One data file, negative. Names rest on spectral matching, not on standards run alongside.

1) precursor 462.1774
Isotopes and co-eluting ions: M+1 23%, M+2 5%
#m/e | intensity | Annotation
113.0238 | 999 | C5H5O3-
271.1201 | 703 | C16H17NO3-•
85.0290 | 578 | C4H5O2-
286.1433 | 416 | C17H20NO3-
59.0134 | 373 | C2H3O2-
99.0082 | 325 | C4H3O3-
95.0132 | 264 | C5H3O2-
71.0134 | 260 | C3H3O2-
75.0083 | 163 | C2H3O3-
175.0242 | 162 | C6H7O6-
87.0082 | 156 | C3H3O3-
112.9849 | 129 | 
462.1756 | 116 | precursor
117.0186 | 112 | C4H5O4-
103.0033 | 99 | C3H3O4-
146.9377 | 95 | 
129.0188 | 94 | C5H5O4-
115.0031 | 86 | C4H3O4-
57.0342 | 80 | C3H5O-
102.9481 | 75 | 
270.1133 | 67 | 
136.9091 | 56 | 
174.9556 | 56 | 
89.0238 | 50 | C3H5O3-
385.9864 | 50 | 
159.0448 | 47 | C10H7O2-
420.7870 | 46 | 
72.9927 | 45 | C2HO3-
449.4558 | 43 | 
148.0499 | 42 | 
180.1955 | 42 | 
102.9519 | 40 | 
111.9834 | 38 | 
Identity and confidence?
Likely formula C23H29NO9 ([M-H]-, ion C23H28NO9-). Confidence 0.94. tR 456 s. Collision energy 35.

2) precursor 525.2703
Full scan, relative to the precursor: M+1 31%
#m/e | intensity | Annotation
75.0083 | 999 | C2H3O3-
525.2693 | 894 | precursor
85.0290 | 844 | C4H5O2-
113.0238 | 754 | C5H5O3-
71.0134 | 170 | C3H3O2-
95.0132 | 104 | C5H3O2-
72.9926 | 75 | C2HO3-
99.0082 | 74 | C4H3O3-
157.0135 | 67 | C6H5O5-
87.0082 | 58 | C3H3O3-
129.0185 | 55 | C5H5O4-
73.0290 | 49 | C3H5O2-
116.0108 | 39 | 
174.9555 | 35 | 
117.0186 | 34 | 
115.0032 | 33 | 
175.0242 | 33 | 
83.0135 | 32 | 
71.0157 | 28 | 
112.9850 | 25 | 
349.2397 | 24 | 
99.0115 | 22 | 
112.0160 | 21 | 
365.2982 | 13 | 
89.0240 | 13 | 
86.0006 | 13 | 
146.1591 | 12 | 
75.0482 | 12 | 
73.0310 | 12 | 
111.0084 | 11 | 
What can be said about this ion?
Likely formula C27H42O10 ([M-H]-, ion C27H41O10-). Confidence 0.83. tR 457 s. Collision energy 35.

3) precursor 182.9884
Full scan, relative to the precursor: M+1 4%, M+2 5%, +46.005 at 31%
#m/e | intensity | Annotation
68.9953 | 999 | CF3-
112.9849 | 267 | C2F3O2- (CHF3 lost)
116.9951 | 116 | 
66.9985 | 54 | 
94.9163 | 49 | 
44.9978 | 37 | 
94.9933 | 24 | 
92.9953 | 15 | 
131.1258 | 14 | 
48.9553 | 14 | 
45.9736 | 13 | 
What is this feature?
Composition C3HF6O2-; not identified further. Class: Organooxygen compounds. Confidence 0.92. tR 458 s. Collision energy 35.

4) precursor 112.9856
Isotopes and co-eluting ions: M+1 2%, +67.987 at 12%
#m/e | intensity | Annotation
68.9953 | 999 | CF3- (CO2 lost)
44.9977 | 602 | 
112.9850 | 11 | precursor
Annotation?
Composition C2F3O2-; not identified further. Class: Carboxylic acids and derivatives. May be an in-source fragment. Confidence 0.98. tR 459 s. Collision energy 35.

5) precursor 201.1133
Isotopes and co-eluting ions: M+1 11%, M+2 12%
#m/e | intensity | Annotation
139.1121 | 999 | C9H15O- (CH2O3 lost)
116.9478 | 302 | 
57.0341 | 294 | C3H5O-
201.1122 | 211 | precursor
111.0809 | 150 | C7H11O- (C3H6O3 lost)
100.9529 | 147 | 
144.9427 | 120 | 
137.0964 | 83 | C9H13O- (CH2O2 + H2O lost)
98.9376 | 80 | 
104.9953 | 75 | 
44.9978 | 66 | CHO2-
114.9510 | 65 | 
99.9365 | 64 | 
94.9936 | 62 | 
183.1023 | 58 | C10H15O3- (H2O lost)
132.9903 | 54 | 
41.0028 | 51 | C2HO-
116.9953 | 43 | 
80.0115 | 39 | 
92.9951 | 37 | 
83.0496 | 33 | 
Best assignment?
Likely formula C10H18O4 ([M-H]-, ion C10H17O4-). Class: Fatty Acyls. Confidence 0.97. tR 461 s. Collision energy 35.

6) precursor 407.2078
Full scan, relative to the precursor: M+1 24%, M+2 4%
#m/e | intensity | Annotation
331.1908 | 999 | 
125.0602 | 335 | C7H9O2-
297.1490 | 312 | 
282.1251 | 191 | 
189.0915 | 172 | C12H13O2-
332.1939 | 66 | 
315.1597 | 62 | 
137.0601 | 35 | C8H9O2-
343.1900 | 23 | C21H27O4- (CH2O2 + H2O lost)
107.0499 | 22 | C7H7O-
112.9854 | 22 | 
220.9231 | 15 | 
119.9314 | 15 | 
407.2076 | 15 | precursor
355.7962 | 14 | 
68.9953 | 14 | 
324.3427 | 13 | 
227.1060 | 12 | 
102.9485 | 12 | 
316.1621 | 12 | 
135.0811 | 12 | C9H11O-
202.9125 | 12 | 
223.2228 | 11 | 
327.8158 | 10 | 
What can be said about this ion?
Hydrocortisone, C21H30O5, [M+HCOO]-, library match (level 2). SMILES CC12CCC(=O)C=C1CCC1C2C(O)CC2(C)C1CCC2(O)C(=O)CO Isomers are not excluded. Compound class: Lipids and lipid-like molecules > Steroids and steroid derivatives. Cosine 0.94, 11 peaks. tR 467 s. Collision energy 35.

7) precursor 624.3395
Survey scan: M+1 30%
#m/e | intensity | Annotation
74.0243 | 999 | C2H4NO2-
624.3391 | 595 | precursor
448.3059 | 476 | 
113.0238 | 288 | C5H5O3-
85.0291 | 213 | C4H5O2-
75.0083 | 191 | C2H3O3-
102.9562 | 177 | 
71.0136 | 152 | C3H3O2-
411.4177 | 120 | 
496.7534 | 103 | 
496.9969 | 100 | 
294.0402 | 98 | 
454.7802 | 98 | 
128.9111 | 91 | 
Which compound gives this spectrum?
Likely formula C32H51NO11 ([M-H]-, ion C32H50NO11-). Class: Steroids and steroid derivatives. Confidence 0.95. tR 467 s. Collision energy 35.
Structure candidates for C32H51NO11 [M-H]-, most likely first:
  Glycochenodeoxycholic acid 3-glucuronide, CC(CCC(=O)NCC(=O)O)C1CCC2C3C(O)CC4CC(OC5OC(C(=O)O)C(O)C(O)C5O)CCC4(C)C3CCC12C (0.18)
  CC(CCC(=O)NCC(=O)O)C1CCC2C3CCC4CC(OC5OC(C(=O)O)C(O)C(O)C5O)CCC4(C)C3CC(O)C12C (in silico) (0.04)
  none of these (0.78)

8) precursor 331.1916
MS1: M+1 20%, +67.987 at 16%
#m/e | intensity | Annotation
125.0601 | 999 | C7H9O2-
189.0911 | 254 | C12H13O2-
297.1483 | 244 | C19H21O3- (CH6O lost)
282.1248 | 224 | 
331.1906 | 159 | precursor
107.0496 | 154 | C7H7O-
123.0808 | 146 | C8H11O-
143.0108 | 115 | 
97.0652 | 101 | C6H9O-
104.9285 | 85 | 
135.0810 | 80 | C9H11O-
187.0003 | 75 | 
59.0135 | 73 | C2H3O2-
174.0677 | 62 | 
315.1592 | 61 | C19H23O4- (CH4 lost)
163.0172 | 59 | 
87.0084 | 52 | C3H3O3-
161.0603 | 51 | C10H9O2-
207.0067 | 48 | 
166.9939 | 47 | 
159.0058 | 47 | 
68.9954 | 44 | 
116.9954 | 42 | 
123.0047 | 41 | 
111.0053 | 40 | 
73.0293 | 39 | 
121.0652 | 39 | 
183.0232 | 38 | 
151.8847 | 36 | 
59.0412 | 36 | 
232.9271 | 32 | 
123.0450 | 31 | 
95.0496 | 30 | 
101.0797 | 28 | 
Identity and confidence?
Composition C20H27O4-; not identified further. Class: Steroids and steroid derivatives. Confidence 0.99. tR 468 s. Collision energy 35.

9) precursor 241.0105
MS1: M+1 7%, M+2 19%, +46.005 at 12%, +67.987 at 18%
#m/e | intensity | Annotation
116.9950 | 999 | C5F3-
137.0012 | 816 | C5HF4-
132.9899 | 766 | 
68.9953 | 609 | CF3-
157.0073 | 464 | C5H2F5- (CH2F2O2 lost)
154.9917 | 409 | C5F5- (CH4F2O2 lost)
104.9951 | 320 | C4F3-
92.9952 | 250 | C3F3-
111.0055 | 247 | 
62.9884 | 176 | CFO2-
180.9908 | 163 | 
150.9150 | 145 | 
93.0152 | 122 | C3H3F2O-
57.0341 | 115 | 
113.0040 | 97 | 
116.9468 | 96 | 
58.0785 | 96 | 
221.0037 | 91 | C6H3F6O2- (HF lost)
94.9938 | 91 | 
182.9870 | 89 | C3HF6O2- (C3H3F lost)
218.0352 | 86 | 
68.0019 | 84 | 
87.0082 | 83 | 
What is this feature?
Composition C6H4F7O2-; not identified further. Confidence 1.00. tR 470 s. Collision energy 35.

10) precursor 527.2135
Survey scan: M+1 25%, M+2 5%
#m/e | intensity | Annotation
113.0238 | 999 | C5H5O3-
85.0290 | 479 | C4H5O2-
175.0240 | 301 | C6H7O6-
275.1639 | 259 | C17H23O3-
319.1540 | 223 | C18H23O5-
351.1798 | 217 | C19H27O6-
71.0134 | 215 | C3H3O2-
95.0133 | 210 | C5H3O2-
260.1406 | 200 | C16H20O3-•
99.0082 | 196 | C4H3O3-
167.0341 | 160 | C8H7O4-
151.0393 | 134 | C8H7O3-
527.2117 | 132 | precursor
182.0575 | 131 | C9H10O4-•
75.0083 | 126 | C2H3O3-
87.0082 | 108 | C3H3O3-
152.0471 | 107 | C8H8O3-•
336.1565 | 81 | 
243.1381 | 77 | C16H19O2-
117.0187 | 75 | C4H5O4-
129.0186 | 71 | C5H5O4-
115.0030 | 67 | C4H3O4-
103.0031 | 67 | C3H3O4-
89.0239 | 36 | 
165.0549 | 31 | 
73.0291 | 31 | 
72.9927 | 29 | 
259.1326 | 27 | 
157.0134 | 25 | 
135.0444 | 23 | 
335.1481 | 21 | 
305.1382 | 20 | 
350.1724 | 20 | 
111.0084 | 20 | 
205.0859 | 19 | 
287.1278 | 18 | 
Best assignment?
Likely formula C25H36O12 ([M-H]-, ion C25H35O12-). Confidence 0.99. tR 470 s. Collision energy 35.

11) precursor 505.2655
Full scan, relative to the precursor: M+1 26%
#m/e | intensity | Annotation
281.2472 | 999 | C18H33O2-
113.0239 | 794 | C5H5O3-
85.0290 | 659 | C4H5O2-
505.2638 | 598 | precursor
71.0134 | 524 | C3H3O2-
87.0082 | 422 | C3H3O3-
75.0083 | 368 | C2H3O3-
329.2323 | 344 | C18H33O5-
199.1330 | 309 | C11H19O3-
59.0134 | 263 | C2H3O2-
211.1333 | 246 | C12H19O3-
311.2217 | 200 | C18H31O4-
72.9927 | 185 | C2HO3-
112.9853 | 146 | 
174.9551 | 139 | 
99.0088 | 118 | C4H3O3-
116.0108 | 117 | 
193.0348 | 112 | C6H9O7-
157.0142 | 105 | C6H5O5-
279.0067 | 103 | 
145.0998 | 99 | 
241.2875 | 96 | 
175.0241 | 96 | C6H7O6-
293.0888 | 96 | 
228.2675 | 91 | 
75.0105 | 90 | 
99.0445 | 89 | C5H7O2-
235.2474 | 88 | 
286.7748 | 87 | 
79.1045 | 85 | 
476.3138 | 85 | 
224.0684 | 83 | 
210.7670 | 81 | 
Identity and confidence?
Composition C24H41O11-; not identified further. Confidence 0.97. tR 476 s. Collision energy 35.

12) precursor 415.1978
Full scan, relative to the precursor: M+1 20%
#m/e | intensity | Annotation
113.0238 | 999 | C5H5O3-
85.0290 | 728 | C4H5O2-
59.0134 | 673 | C2H3O2-
71.0134 | 637 | C3H3O2-
72.9926 | 604 | C2HO3-
415.1962 | 409 | precursor
75.0083 | 408 | C2H3O3-
87.0082 | 350 | C3H3O3-
193.0344 | 273 | C6H9O7-
73.0290 | 213 | C3H5O2-
239.1643 | 192 | C14H23O3-
101.0238 | 192 | C4H5O3-
133.0136 | 132 | C4H5O5-
57.0341 | 131 | C3H5O-
103.0031 | 131 | C3H3O4-
112.9850 | 125 | 
116.0109 | 122 | 
95.0133 | 118 | C5H3O2-
89.0238 | 117 | C3H5O3-
175.0240 | 105 | C6H7O6-
99.0082 | 96 | C4H3O3-
131.0343 | 89 | C5H7O4-
117.0190 | 53 | C4H5O4-
115.0032 | 53 | C4H3O4-
233.0025 | 51 | 
68.9954 | 47 | 
157.0138 | 44 | C6H5O5-
83.0135 | 42 | C4H3O2-
205.0074 | 38 | 
143.0710 | 38 | 
177.1636 | 35 | 
250.9928 | 31 | 
198.9350 | 31 | 
129.0189 | 30 | 
186.9997 | 29 | 
111.0085 | 28 | 
Which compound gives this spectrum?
Likely formula C20H32O9 ([M-H]-, ion C20H31O9-). Confidence 0.97. tR 478 s. Collision energy 35.

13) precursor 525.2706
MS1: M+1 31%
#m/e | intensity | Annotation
525.2694 | 999 | precursor
75.0082 | 542 | C2H3O3-
85.0289 | 442 | C4H5O2-
113.0237 | 371 | C5H5O3-
71.0133 | 66 | C3H3O2-
174.9556 | 48 | 
95.0133 | 46 | C5H3O2-
99.0083 | 43 | C4H3O3-
112.9850 | 42 | 
319.2274 | 37 | 
87.0083 | 36 | C3H3O3-
72.9928 | 35 | C2HO3-
83.0135 | 32 | C4H3O2-
175.0243 | 28 | C6H7O6-
457.8693 | 22 | 
157.0137 | 20 | 
140.0177 | 19 | 
438.8989 | 19 | 
146.1717 | 16 | 
What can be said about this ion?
Likely formula C27H42O10 ([M-H]-, ion C27H41O10-). Confidence 0.83. tR 480 s. Collision energy 35.

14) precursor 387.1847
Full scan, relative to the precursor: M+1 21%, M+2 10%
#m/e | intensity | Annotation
96.9595 | 999 | HO4S-
387.1832 | 340 | precursor
112.9850 | 41 | 
87.0082 | 40 | C3H3O3-
59.0134 | 33 | 
244.9835 | 31 | 
216.9885 | 31 | 
57.0342 | 26 | 
97.0655 | 24 | 
94.9947 | 22 | 
68.9955 | 21 | 
92.9954 | 21 | 
178.9919 | 20 | 
136.8937 | 18 | 
222.9975 | 15 | 
99.9256 | 14 | 
214.9928 | 13 | 
85.0650 | 13 | 
312.1341 | 13 | 
113.0604 | 12 | 
279.7112 | 12 | 
Annotation?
Likely formula C19H32O6S ([M-H]-, ion C19H31O6S-). Class: Steroids and steroid derivatives. Confidence 0.95. tR 482 s. Collision energy 35.

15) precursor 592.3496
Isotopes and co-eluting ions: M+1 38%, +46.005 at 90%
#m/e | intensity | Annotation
100.0398 | 999 | C4H6NO2-
389.2679 | 998 | C24H37O4-
592.3475 | 406 | precursor
202.0712 | 313 | C8H12NO5-
112.0397 | 145 | C5H6NO2-
101.0238 | 139 | C4H5O3-
83.0134 | 105 | C4H3O2-
71.0135 | 73 | C3H3O2-
142.0504 | 73 | C6H8NO3-
99.0085 | 69 | C4H3O3-
128.0344 | 67 | C5H6NO3-
119.0341 | 66 | C4H7O4-
82.0294 | 57 | C4H4NO-
140.0348 | 50 | C6H6NO3-
390.2740 | 47 | 
317.3185 | 45 | 
65.0084 | 43 | 
274.2018 | 43 | C14H28NO4-
65.8844 | 42 | 
270.0990 | 41 | 
205.2332 | 41 | 
516.5718 | 40 | 
308.1322 | 38 | 
228.9463 | 36 | 
What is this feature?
Composition C32H50NO9-; not identified further. Class: Steroids and steroid derivatives. Confidence 0.99. tR 483 s. Collision energy 35.

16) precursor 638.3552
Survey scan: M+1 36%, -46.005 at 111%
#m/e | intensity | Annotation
389.2681 | 999 | C24H37O4-
116.9278 | 809 | 
592.3474 | 692 | C32H50NO9- (CH2O2 lost)
100.0398 | 656 | C4H6NO2-
202.0709 | 260 | C8H12NO5-
101.0238 | 102 | C4H5O3-
372.0897 | 83 | 
119.9382 | 78 | 
83.0135 | 78 | C4H3O2-
89.0240 | 77 | C3H5O3-
388.9991 | 75 | 
324.1191 | 69 | 
281.0772 | 65 | 
168.8415 | 65 | 
132.8271 | 63 | 
69.0153 | 63 | 
Annotation?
Composition C33H52NO11-; not identified further. Class: Steroids and steroid derivatives. Confidence 0.99. tR 484 s. Collision energy 35.

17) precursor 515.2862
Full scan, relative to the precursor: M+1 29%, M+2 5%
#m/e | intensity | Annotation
75.0083 | 999 | C2H3O3-
85.0289 | 917 | C4H5O2-
515.2844 | 787 | precursor
113.0238 | 737 | C5H5O3-
71.0134 | 342 | C3H3O2-
59.0134 | 211 | C2H3O2-
87.0082 | 172 | C3H3O3-
73.0290 | 139 | C3H5O2-
72.9927 | 132 | C2HO3-
68.9953 | 93 | 
129.0186 | 70 | C5H5O4-
174.9552 | 69 | 
157.0137 | 65 | C6H5O5-
171.8239 | 64 | 
111.0080 | 64 | C5H3O3-
99.0084 | 63 | C4H3O3-
112.9855 | 63 | 
67.0185 | 59 | C4H3O-
126.9290 | 57 | 
128.0316 | 56 | 
116.0110 | 56 | 
117.0188 | 52 | C4H5O4-
86.0005 | 52 | 
106.8594 | 49 | 
116.9280 | 47 | 
166.0612 | 47 | 
Which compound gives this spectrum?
Composition C26H43O10-; not identified further. Confidence 0.99. tR 485 s. Collision energy 35.

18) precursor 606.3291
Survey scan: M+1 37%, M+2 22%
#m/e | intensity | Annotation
74.0242 | 999 | C2H4NO2-
606.3270 | 982 | precursor
75.0083 | 502 | C2H3O3-
85.0289 | 342 | C4H5O2-
113.0238 | 304 | C5H5O3-
430.2946 | 289 | C26H40NO4-
71.0134 | 252 | C3H3O2-
74.0267 | 195 | 
87.0084 | 155 | C3H3O3-
72.9927 | 133 | C2HO3-
201.0629 | 102 | C8H11NO5-•
355.4332 | 100 | 
85.0317 | 92 | 
73.0050 | 90 | 
88.1045 | 80 | 
64.9033 | 74 | 
Identity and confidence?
Likely formula C32H49NO10 ([M-H]-, ion C32H48NO10-). Class: Steroids and steroid derivatives. Confidence 0.92. tR 487 s. Collision energy 35.
Structure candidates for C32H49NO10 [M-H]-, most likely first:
  CC(CCC(=O)NCC(=O)O)C1CCC2C3CC=C4CC(OC5OC(C(=O)O)C(O)C(O)C5O)CCC4(C)C3CCC12C (in silico) (0.17)
  none of these (0.83)

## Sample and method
Organism or sample type: Homo sapiens
Acquired on: Thermo Orbitrap Fusion Lumos Tribrid
This injection: clinical group: leukemia, long-term responder to CD19 CAR T therapy; material: bone marrow serum; method: reversed-phase negative; treatment: CD19 CAR T cell therapy; time: day 28 after CAR T infusion; outcome: Long-term responders
Study: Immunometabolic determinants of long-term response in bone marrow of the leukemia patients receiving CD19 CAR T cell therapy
